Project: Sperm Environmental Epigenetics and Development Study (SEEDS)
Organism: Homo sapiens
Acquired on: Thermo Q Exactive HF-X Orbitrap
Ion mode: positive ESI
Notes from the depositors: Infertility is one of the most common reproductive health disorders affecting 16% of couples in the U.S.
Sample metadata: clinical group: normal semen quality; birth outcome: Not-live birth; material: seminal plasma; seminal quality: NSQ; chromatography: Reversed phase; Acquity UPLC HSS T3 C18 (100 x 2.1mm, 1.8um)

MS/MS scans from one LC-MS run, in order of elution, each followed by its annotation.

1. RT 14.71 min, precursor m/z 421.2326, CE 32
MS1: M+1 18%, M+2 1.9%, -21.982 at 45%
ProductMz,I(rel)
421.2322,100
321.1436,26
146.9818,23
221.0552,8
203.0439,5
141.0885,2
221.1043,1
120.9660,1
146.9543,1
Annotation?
Ion C18H39NaO7P+, likely [M+Na]+ of C18H39O7P; structure open. Likely class: Organic phosphoric acids and derivatives. (p = 1.00).
Peak assignments: 141.0885 C6H14NaO2+; 146.9818 C2H5NaO4P+; 203.0439 C6H13NaO4P+; 221.0552 C6H15NaO5P+; 321.1436 C12H27NaO6P+ loss of C6H12O; 421.2322 precursor
Chance of each structure for C18H39O7P [M+Na]+: Tri(butoxyethyl)phosphate, CCCCOCCOP(=O)(OCCOCCCC)OCCOCCCC, p=17%; other, p=83%

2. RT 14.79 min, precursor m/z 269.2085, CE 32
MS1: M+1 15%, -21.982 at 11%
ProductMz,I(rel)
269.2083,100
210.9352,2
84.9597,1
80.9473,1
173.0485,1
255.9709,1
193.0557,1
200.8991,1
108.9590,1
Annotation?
Unassigned.

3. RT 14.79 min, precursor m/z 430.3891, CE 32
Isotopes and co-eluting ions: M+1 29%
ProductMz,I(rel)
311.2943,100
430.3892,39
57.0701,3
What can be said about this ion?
The ion is C25H52NO4+. Likely class: Fatty Acyls. (p = 0.93).
Peak assignments: 311.2943 C20H39O2+ loss of C5H13NO2; 430.3892 precursor

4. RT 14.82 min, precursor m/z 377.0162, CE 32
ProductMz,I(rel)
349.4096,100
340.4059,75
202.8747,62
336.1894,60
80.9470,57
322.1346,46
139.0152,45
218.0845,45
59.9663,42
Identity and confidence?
Unassigned.

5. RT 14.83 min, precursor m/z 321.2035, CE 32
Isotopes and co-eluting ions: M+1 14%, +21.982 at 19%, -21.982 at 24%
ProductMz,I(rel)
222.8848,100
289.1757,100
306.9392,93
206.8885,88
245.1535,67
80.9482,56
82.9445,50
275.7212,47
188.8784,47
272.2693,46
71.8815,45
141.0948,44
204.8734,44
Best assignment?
No annotation.

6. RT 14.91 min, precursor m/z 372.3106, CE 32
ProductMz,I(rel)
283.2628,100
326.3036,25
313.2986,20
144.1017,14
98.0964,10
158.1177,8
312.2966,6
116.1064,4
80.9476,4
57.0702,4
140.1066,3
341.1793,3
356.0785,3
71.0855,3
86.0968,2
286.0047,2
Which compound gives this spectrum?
The ion is C21H42NO4+. Likely class: Carboxylic acids and derivatives. (p = 1.00).
Peak assignments: 98.0964 C6H12N+; 116.1064 C6H14NO+; 144.1017 C7H14NO2+; 158.1177 C8H16NO2+; 283.2628 C18H35O2+ loss of C3H7NO2

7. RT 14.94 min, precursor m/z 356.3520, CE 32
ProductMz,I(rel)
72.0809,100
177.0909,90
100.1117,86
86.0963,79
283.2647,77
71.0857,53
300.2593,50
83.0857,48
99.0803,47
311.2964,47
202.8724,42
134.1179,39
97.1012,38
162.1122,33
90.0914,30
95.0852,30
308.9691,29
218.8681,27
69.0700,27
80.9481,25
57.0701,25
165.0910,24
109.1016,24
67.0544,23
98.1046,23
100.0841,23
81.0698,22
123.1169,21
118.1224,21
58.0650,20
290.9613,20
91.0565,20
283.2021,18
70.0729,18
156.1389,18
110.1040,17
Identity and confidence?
The ion is C22H46NO2+. (p = 0.93).
Peak assignments: 57.0701 C4H9+; 58.0650 C3H8N+; 67.0544 C5H7+; 69.0700 C5H9+; 71.0857 C5H11+; 72.0809 C4H10N+; 81.0698 C6H9+; 83.0857 C6H11+; 86.0963 C5H12N+; 90.0914 C4H12NO+; 95.0852 C7H11+; 97.1012 C7H13+; 99.0803 C6H11O+; 100.1117 C6H14N+; 109.1016 C8H13+; 118.1224 C6H16NO+; 123.1169 C9H15+; 134.1179 C6H16NO2+; 156.1389 C9H18NO+

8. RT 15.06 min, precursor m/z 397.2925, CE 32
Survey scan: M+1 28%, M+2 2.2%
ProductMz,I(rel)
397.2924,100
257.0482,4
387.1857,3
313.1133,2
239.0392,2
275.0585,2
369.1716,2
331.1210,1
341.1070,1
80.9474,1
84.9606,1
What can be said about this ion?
Unknown.
